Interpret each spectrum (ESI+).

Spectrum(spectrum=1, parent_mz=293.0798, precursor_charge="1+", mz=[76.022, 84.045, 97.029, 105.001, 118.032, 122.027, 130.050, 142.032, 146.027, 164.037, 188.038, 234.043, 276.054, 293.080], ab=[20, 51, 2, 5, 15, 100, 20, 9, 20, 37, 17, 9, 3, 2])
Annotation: Ion C10H17N2O6S+, likely [M+H]+ of C10H16N2O6S; structure open. Eluted at 1.3 min.
Peak formulas, by exact mass: 76.022 C2H6NS+; 84.045 C4H6NO+; 105.001 C3H5O2S+; 118.032 C4H8NOS+; 122.027 C3H8NO2S+; 130.050 C5H8NO3+; 142.032 C6H8NOS+; 146.027 C5H8NO2S+; 164.037 C5H10NO3S+; 188.038 C7H10NO3S+; 234.043 C8H12NO5S+; 293.080 C10H17N2O6S+ (precursor)
Structure candidates for C10H16N2O6S [M+H]+, most likely first: CC(=O)N(C(=O)CCC(N)C(=O)O)C(CS)C(=O)O, p=21%; CC(=O)SCC(NC(=O)CCC(N)C(=O)O)C(=O)O, p=4%; CC(=O)NC(CSC(=O)CCC(N)C(=O)O)C(=O)O (in silico), p=3%; CC(=O)NC(CCC(=O)NC(CS)C(=O)O)C(=O)O (in silico), p=3%; something else, p=69%

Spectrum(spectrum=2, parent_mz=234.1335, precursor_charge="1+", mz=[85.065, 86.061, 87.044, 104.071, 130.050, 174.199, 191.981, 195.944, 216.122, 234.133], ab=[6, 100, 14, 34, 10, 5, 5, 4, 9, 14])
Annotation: Putatively Hopantenic acid (C10H19NO5, [M+H]+): CC(C)(CO)C(O)C(=O)NCCCC(=O)O. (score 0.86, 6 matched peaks). Eluted at 2.4 min.
Peak formulas, by exact mass: 85.065 C5H9O+; 86.061 C4H8NO+; 87.044 C4H7O2+; 104.071 C4H10NO2+; 130.050 C5H8NO3+; 234.133 C10H20NO5+ (precursor)

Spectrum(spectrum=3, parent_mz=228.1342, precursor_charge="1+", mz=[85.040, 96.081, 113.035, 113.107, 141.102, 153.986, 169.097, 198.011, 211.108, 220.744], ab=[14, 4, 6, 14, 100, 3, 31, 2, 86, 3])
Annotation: Ion C10H18N3O3+, likely [M+H]+ of C10H17N3O3; structure open. Class: Carboxylic acids and derivatives. Eluted at 1.9 min.
Peak formulas, by exact mass: 85.040 C3H5N2O+; 113.035 C4H5N2O2+; 113.107 C6H13N2+; 141.102 C7H13N2O+; 169.097 C8H13N2O2+; 211.108 C10H15N2O3+
Structure candidates for C10H17N3O3 [M+H]+, most likely first: Cordycedipeptide A, CCC(C)C1NC(=O)C(CC(N)=O)NC1=O, p=39%; CC(C)CC1NC(=O)C(CC(N)=O)NC1=O, p=20%; something else, p=41%

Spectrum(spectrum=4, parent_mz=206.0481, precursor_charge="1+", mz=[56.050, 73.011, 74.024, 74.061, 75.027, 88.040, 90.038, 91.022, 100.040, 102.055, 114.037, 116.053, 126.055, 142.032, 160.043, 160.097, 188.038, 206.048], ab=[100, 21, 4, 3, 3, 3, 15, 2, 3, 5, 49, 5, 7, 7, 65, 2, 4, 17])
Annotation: Ion C7H12NO4S+, likely [M+H]+ of C7H11NO4S; structure open. Class: Carboxylic acids and derivatives. Eluted at 1.1 min.
Peak formulas, by exact mass: 56.050 C3H6N+; 73.011 C3H5S+; 90.038 C3H8NS+; 102.055 C4H8NO2+; 114.037 C5H8NS+; 116.053 C5H10NS+; 126.055 C6H8NO2+; 142.032 C6H8NOS+; 160.043 C6H10NO2S+; 188.038 C7H10NO3S+; 206.048 C7H12NO4S+ (precursor)
Structure candidates for C7H11NO4S [M+H]+, most likely first: CC1(C(=O)O)NC(C(=O)O)CCS1 (in silico), p=16%; 1,4-thiazepane-3,5-dicarboxylic acid, O=C(O)C1CCSCC(C(=O)O)N1, p=16%; 2-ethyl-1,3-thiazolidine-2,4-dicarboxylic acid, CCC1(C(=O)O)NC(C(=O)O)CS1, p=4%; something else, p=64%

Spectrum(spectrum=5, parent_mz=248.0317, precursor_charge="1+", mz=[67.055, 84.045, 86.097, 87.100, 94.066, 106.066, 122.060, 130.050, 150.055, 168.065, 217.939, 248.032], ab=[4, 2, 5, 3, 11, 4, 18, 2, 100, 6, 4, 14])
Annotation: [M+H]+ of Pyridoxal 5'-phosphate (C8H10NO6P); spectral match. Cc1ncc(COP(=O)(O)O)c(C=O)c1O. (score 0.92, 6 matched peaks). Eluted at 1.2 min.
Peak formulas, by exact mass: 67.055 C5H7+; 94.066 C6H8N+; 106.066 C7H8N+; 122.060 C7H8NO+; 150.055 C8H8NO2+; 168.065 C8H10NO3+; 248.032 C8H11NO6P+ (precursor)

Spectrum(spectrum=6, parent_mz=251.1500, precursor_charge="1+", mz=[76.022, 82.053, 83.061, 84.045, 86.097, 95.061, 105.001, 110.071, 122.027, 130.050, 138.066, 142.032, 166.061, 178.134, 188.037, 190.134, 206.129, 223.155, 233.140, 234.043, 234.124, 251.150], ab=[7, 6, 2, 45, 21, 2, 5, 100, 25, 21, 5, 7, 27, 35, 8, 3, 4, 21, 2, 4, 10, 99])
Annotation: Best ion formula, uncertain: C12H19N4O2+. Class: Carboxylic acids and derivatives. Eluted at 1.2 min.
Peak formulas, by exact mass: 84.045 C4H6NO+; 86.097 C5H12N+; 110.071 C5H8N3+; 138.066 C6H8N3O+; 166.061 C7H8N3O2+; 178.134 C10H16N3+; 223.155 C11H19N4O+; 234.124 C12H16N3O2+; 251.150 C12H19N4O2+ (precursor)

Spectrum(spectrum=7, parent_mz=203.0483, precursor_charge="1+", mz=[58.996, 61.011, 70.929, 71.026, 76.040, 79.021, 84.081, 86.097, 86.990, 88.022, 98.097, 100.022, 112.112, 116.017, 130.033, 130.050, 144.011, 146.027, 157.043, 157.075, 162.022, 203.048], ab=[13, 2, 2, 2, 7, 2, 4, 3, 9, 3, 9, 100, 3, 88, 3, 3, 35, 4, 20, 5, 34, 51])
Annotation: The ion is C7H11N2O3S+. Class: Carboxylic acids and derivatives. Eluted at 1.3 min.
Peak formulas, by exact mass: 58.996 C2H3S+; 76.040 C2H6NO2+; 84.081 C5H10N+; 86.990 C3H3OS+; 100.022 C4H6NS+; 116.017 C4H6NOS+; 144.011 C5H6NO2S+; 157.043 C6H9N2OS+; 162.022 C5H8NO3S+; 203.048 C7H11N2O3S+ (precursor)

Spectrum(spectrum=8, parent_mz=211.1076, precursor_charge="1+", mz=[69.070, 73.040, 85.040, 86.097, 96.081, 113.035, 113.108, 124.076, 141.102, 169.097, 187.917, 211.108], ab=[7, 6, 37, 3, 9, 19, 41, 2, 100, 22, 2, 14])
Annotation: The ion is C10H15N2O3+. May be an in-source fragment of scan 3. Eluted at 1.9 min.
Peak formulas, by exact mass: 69.070 C5H9+; 73.040 C2H5N2O+; 85.040 C3H5N2O+; 96.081 C6H10N+; 113.035 C4H5N2O2+; 113.108 C6H13N2+; 141.102 C7H13N2O+; 169.097 C8H13N2O2+; 211.108 C10H15N2O3+ (precursor)

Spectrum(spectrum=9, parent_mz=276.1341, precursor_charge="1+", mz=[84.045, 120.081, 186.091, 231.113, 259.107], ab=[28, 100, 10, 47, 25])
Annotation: The ion is C14H18N3O3+. Eluted at 2.9 min.
Peak formulas, by exact mass: 84.045 C4H6NO+; 120.081 C8H10N+; 186.091 C12H12NO+; 231.113 C13H15N2O2+; 259.107 C14H15N2O3+
Structure candidates for C14H17N3O3 [M+H]+, most likely first: Cyclo(S-Phe-S-Gln), NC(=O)CCC1NC(=O)C(Cc2ccccc2)NC1=O, p=30%; something else, p=70%

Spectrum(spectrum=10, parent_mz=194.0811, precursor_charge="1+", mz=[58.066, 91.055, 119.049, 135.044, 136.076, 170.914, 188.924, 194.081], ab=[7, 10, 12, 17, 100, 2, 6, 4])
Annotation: The ion is C10H12NO3+. Eluted at 3.0 min.
Peak formulas, by exact mass: 58.066 C3H8N+; 91.055 C7H7+; 119.049 C8H7O+; 135.044 C8H7O2+; 136.076 C8H10NO+; 194.081 C10H12NO3+ (precursor)

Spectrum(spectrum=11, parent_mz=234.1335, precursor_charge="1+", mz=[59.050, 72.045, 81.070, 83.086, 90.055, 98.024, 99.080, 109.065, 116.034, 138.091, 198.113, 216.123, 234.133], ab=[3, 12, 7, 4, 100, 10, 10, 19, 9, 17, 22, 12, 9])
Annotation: Level 3: related to the [M+H]+ ion of pantothenic acid, CC(C)(CO)C(O)C(=O)NCCC(=O)O, with +CH2 (+14.0157 Da). That gives C10H19NO5 ([M+H]+). Treat the relationship as a lead only. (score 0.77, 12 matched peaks). Eluted at 2.9 min.
Peak formulas, by exact mass: 59.050 C3H7O+; 72.045 C3H6NO+; 81.070 C6H9+; 83.086 C6H11+; 90.055 C3H8NO2+; 98.024 C4H4NO2+; 99.080 C6H11O+; 109.065 C7H9O+; 116.034 C4H6NO3+; 138.091 C8H12NO+; 198.113 C10H16NO3+; 216.123 C10H18NO4+; 234.133 C10H20NO5+ (precursor)

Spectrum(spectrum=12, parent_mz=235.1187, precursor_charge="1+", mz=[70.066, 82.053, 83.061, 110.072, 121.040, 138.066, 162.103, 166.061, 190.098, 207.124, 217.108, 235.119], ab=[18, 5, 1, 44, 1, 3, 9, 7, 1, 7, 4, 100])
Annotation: C11H14N4O2, seen as [M+H]+. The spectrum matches Cyclo(his-pro), O=C1NC(Cc2cnc[nH]2)C(=O)N2CCCC12 (MSI level 2). Regioisomers cannot be ruled out by MS2. Eluted at 1.2 min.
Peak formulas, by exact mass: 70.066 C4H8N+; 110.072 C5H8N3+; 138.066 C6H8N3O+; 162.103 C9H12N3+; 166.061 C7H8N3O2+; 190.098 C10H12N3O+; 207.124 C10H15N4O+; 217.108 C11H13N4O+; 235.119 C11H15N4O2+ (precursor)

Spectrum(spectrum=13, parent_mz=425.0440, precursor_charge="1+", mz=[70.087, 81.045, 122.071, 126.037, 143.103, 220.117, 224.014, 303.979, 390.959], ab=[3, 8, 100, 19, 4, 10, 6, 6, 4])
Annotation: The ion is C12H19N4O7P2S+. Class: Diazines. Eluted at 1.0 min.
Peak formulas, by exact mass: 81.045 C4H5N2+; 122.071 C6H8N3+; 126.037 C6H8NS+
Structure candidates for C12H18N4O7P2S [M+H]+, most likely first: Thiamine pyrophosphate, Cc1ncc(C[n+]2csc(CCOP(=O)([O-])OP(=O)(O)O)c2C)c(N)n1, p=30%; something else, p=70%

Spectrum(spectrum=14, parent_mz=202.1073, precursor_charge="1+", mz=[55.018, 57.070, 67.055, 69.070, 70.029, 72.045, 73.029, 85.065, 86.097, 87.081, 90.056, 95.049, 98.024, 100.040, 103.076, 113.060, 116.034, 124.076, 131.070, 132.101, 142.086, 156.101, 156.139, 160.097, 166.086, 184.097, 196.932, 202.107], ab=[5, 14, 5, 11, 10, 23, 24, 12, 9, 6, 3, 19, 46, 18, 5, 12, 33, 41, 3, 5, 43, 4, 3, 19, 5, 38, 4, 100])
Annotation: The ion is C9H16NO4+. Class: Organooxygen compounds. Eluted at 1.7 min.
Peak formulas, by exact mass: 55.018 C3H3O+; 57.070 C4H9+; 67.055 C5H7+; 69.070 C5H9+; 70.029 C3H4NO+; 72.045 C3H6NO+; 73.029 C3H5O2+; 85.065 C5H9O+; 86.097 C5H12N+; 87.081 C5H11O+; 90.056 C3H8NO2+; 95.049 C6H7O+; 98.024 C4H4NO2+; 100.040 C4H6NO2+; 103.076 C5H11O2+; 113.060 C6H9O2+; 116.034 C4H6NO3+; 124.076 C7H10NO+; 131.070 C6H11O3+; 132.101 C6H14NO2+; 142.086 C7H12NO2+; 156.101 C8H14NO2+; 160.097 C7H14NO3+; 166.086 C9H12NO2+; 184.097 C9H14NO3+; 202.107 C9H16NO4+ (precursor)

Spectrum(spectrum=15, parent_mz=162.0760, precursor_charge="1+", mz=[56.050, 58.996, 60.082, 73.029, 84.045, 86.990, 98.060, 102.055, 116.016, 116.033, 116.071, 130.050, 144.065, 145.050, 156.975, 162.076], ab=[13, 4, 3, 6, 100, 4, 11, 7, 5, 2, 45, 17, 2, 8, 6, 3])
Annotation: C6H11NO4, seen as [M+H]+. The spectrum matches Glutamic acid gamma methyl ester, COC(=O)CCC(N)C(=O)O (MSI level 2). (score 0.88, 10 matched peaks). Eluted at 1.0 min.
Peak formulas, by exact mass: 56.050 C3H6N+; 84.045 C4H6NO+; 98.060 C5H8NO+; 102.055 C4H8NO2+; 116.071 C5H10NO2+; 130.050 C5H8NO3+; 144.065 C6H10NO3+; 145.050 C6H9O4+; 162.076 C6H12NO4+ (precursor)

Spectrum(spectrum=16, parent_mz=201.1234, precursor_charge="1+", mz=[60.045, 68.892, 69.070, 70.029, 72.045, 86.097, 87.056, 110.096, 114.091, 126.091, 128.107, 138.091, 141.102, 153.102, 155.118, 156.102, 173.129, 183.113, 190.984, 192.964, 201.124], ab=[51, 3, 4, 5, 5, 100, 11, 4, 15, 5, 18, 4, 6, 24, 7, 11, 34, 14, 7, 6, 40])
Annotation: Ion C9H17N2O3+, likely [M+H]+ of C9H16N2O3; structure open. Class: Carboxylic acids and derivatives. Eluted at 1.8 min.
Peak formulas, by exact mass: 60.045 C2H6NO+; 69.070 C5H9+; 70.029 C3H4NO+; 72.045 C3H6NO+; 86.097 C5H12N+; 87.056 C3H7N2O+; 110.096 C7H12N+; 114.091 C6H12NO+; 126.091 C7H12NO+; 128.107 C7H14NO+; 138.091 C8H12NO+; 141.102 C7H13N2O+; 153.102 C8H13N2O+; 155.118 C8H15N2O+; 156.102 C8H14NO2+; 173.129 C8H17N2O2+; 183.113 C9H15N2O2+; 201.124 C9H17N2O3+ (precursor)
Structure candidates, most likely first: CC(C)CC1N=C(O)C(CO)N=C1O as [M+H]+, p=30%; Cyclo-(Ile-Ser), CCC(C)C1NC(=O)C(CO)NC1=O as [M+H]+, p=14%; Serylleucine, CC(C)CC(NC(=O)C(N)CO)C(=O)O as [M+H-H2O]+, p=5%; something else, p=51%

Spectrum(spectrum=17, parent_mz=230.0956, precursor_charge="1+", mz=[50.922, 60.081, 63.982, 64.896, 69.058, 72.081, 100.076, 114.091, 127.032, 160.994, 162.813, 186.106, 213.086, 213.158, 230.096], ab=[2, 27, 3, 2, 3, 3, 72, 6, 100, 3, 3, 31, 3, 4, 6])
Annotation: The ion is C9H16N3O2S+. Class: Carboxylic acids and derivatives. Eluted at 1.1 min.
Peak formulas, by exact mass: 60.081 C3H10N+; 100.076 C5H10NO+; 114.091 C6H12NO+; 127.032 C5H7N2S+; 186.106 C8H16N3S+; 230.096 C9H16N3O2S+ (precursor)

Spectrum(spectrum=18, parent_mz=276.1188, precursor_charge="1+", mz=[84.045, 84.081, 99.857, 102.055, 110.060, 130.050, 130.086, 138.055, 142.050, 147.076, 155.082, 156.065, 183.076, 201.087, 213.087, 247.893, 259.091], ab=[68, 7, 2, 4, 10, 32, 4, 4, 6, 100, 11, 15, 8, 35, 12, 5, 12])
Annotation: The ion is C10H18N3O6+. Class: Carboxylic acids and derivatives. Eluted at 1.0 min.
Peak formulas, by exact mass: 84.045 C4H6NO+; 84.081 C5H10N+; 102.055 C4H8NO2+; 110.060 C6H8NO+; 130.050 C5H8NO3+; 142.050 C6H8NO3+; 147.076 C5H11N2O3+; 155.082 C7H11N2O2+; 156.065 C7H10NO3+; 183.076 C8H11N2O3+; 201.087 C8H13N2O4+; 213.087 C9H13N2O4+

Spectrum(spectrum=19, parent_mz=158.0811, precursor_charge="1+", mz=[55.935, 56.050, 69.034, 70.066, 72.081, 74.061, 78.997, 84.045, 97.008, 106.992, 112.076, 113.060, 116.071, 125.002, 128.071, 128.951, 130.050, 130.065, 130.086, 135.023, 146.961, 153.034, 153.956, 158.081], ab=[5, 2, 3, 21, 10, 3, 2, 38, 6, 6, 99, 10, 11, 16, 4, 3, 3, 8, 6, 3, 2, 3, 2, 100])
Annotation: The ion is C7H12NO3+. Eluted at 1.7 min.
Peak formulas, by exact mass: 70.066 C4H8N+; 72.081 C4H10N+; 84.045 C4H6NO+; 112.076 C6H10NO+; 113.060 C6H9O2+; 116.071 C5H10NO2+; 130.086 C6H12NO2+; 158.081 C7H12NO3+ (precursor)
Structure candidates, most likely first: 2-(ethylamino)pentanedioic acid, CCNC(CCC(=O)O)C(=O)O as [M+H-H2O]+, p=10%; 1-ethyl-5-oxopyrrolidine-2-carboxylic acid, CCN1C(=O)CCC1C(=O)O as [M+H]+, p=6%; something else, p=84%

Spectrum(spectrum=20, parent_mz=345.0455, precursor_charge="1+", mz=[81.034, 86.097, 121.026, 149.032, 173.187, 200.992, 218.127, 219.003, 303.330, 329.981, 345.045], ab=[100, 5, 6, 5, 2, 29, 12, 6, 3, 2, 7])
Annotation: [M+Na]+ of Thymidine 5'-monophosphate (C10H15N2O8P); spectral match. Cc1cn(C2CC(O)C(COP(=O)(O)O)O2)c(=O)[nH]c1=O Stereochemistry is not determined. Class: Pyrimidine nucleotides. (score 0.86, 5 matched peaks). Eluted at 1.3 min.
Peak formulas, by exact mass: 81.034 C5H5O+; 121.026 C5H6NaO2+; 149.032 C5H6N2NaO2+; 200.992 C5H7NaO5P+; 345.045 C10H15N2NaO8P+ (precursor)

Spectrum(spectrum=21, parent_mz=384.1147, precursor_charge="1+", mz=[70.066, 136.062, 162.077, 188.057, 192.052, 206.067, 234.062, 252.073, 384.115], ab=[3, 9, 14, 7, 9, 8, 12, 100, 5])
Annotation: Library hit: S-N6-succinyladenosine; C14H17N5O8; [M+H]+; O=C(O)CC(Nc1ncnc2c1ncn2C1OC(CO)C(O)C1O)C(=O)O. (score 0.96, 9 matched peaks). Eluted at 1.9 min.
Peak formulas, by exact mass: 162.077 C7H8N5+; 188.057 C8H6N5O+; 192.052 C7H6N5O2+; 252.073 C9H10N5O4+; 384.115 C14H18N5O8+ (precursor)

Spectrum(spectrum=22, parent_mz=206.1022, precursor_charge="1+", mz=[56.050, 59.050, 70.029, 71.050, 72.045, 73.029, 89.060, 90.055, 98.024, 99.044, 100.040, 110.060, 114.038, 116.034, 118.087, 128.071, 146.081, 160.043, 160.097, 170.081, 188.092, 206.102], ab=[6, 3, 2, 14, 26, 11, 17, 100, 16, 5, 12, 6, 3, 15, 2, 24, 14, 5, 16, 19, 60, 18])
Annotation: Ion C8H16NO5+, likely [M+H]+ of C8H15NO5; structure open. Class: Carboxylic acids and derivatives. Eluted at 1.2 min.
Peak formulas, by exact mass: 56.050 C3H6N+; 71.050 C4H7O+; 72.045 C3H6NO+; 73.029 C3H5O2+; 89.060 C4H9O2+; 90.055 C3H8NO2+; 98.024 C4H4NO2+; 99.044 C5H7O2+; 100.040 C4H6NO2+; 110.060 C6H8NO+; 116.034 C4H6NO3+; 128.071 C6H10NO2+; 146.081 C6H12NO3+; 160.097 C7H14NO3+; 170.081 C8H12NO3+; 188.092 C8H14NO4+; 206.102 C8H16NO5+ (precursor)
Structure candidates for C8H15NO5 [M+H]+, most likely first: 3-[(2,3-dihydroxy-3-methylbutanoyl)amino]propanoic acid, CC(C)(O)C(O)C(=O)NCCC(=O)O, p=12%; 3-[(2,4-dihydroxy-3-methylbutanoyl)amino]propanoic acid, CC(CO)C(O)C(=O)NCCC(=O)O, p=5%; something else, p=83%

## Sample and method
Species: Escherichia coli
Mass spectrometer: Q Exactive HF
Preparation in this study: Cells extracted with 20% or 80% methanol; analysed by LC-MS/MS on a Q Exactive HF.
Sample metadata: strain: BW25113; genotype: cutA knockout; extract: 80% methanol
Dataset: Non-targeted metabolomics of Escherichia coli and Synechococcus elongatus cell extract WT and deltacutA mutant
